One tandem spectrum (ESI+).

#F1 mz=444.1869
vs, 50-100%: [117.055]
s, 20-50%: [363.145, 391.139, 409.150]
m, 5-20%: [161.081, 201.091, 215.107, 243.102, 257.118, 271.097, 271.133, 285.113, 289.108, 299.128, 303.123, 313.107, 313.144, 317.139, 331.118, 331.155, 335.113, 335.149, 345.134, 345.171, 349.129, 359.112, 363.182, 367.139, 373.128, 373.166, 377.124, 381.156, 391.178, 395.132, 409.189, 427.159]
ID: Likely formula C20H26O10 ([M+NH4]+, ion C20H30NO10+). Retention time: 5.3 min.

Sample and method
Source given for the study: environmental samples
Acquired on: Q Exactive
Study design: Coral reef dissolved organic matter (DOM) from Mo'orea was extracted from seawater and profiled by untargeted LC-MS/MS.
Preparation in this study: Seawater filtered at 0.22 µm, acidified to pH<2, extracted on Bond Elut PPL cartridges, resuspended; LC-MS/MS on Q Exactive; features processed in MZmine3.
Setting: coral reef, Mo'orea
Material: seawater DOM (PPL extract)
Method: Q Exactive LC-MS/MS, PPL extract
Title: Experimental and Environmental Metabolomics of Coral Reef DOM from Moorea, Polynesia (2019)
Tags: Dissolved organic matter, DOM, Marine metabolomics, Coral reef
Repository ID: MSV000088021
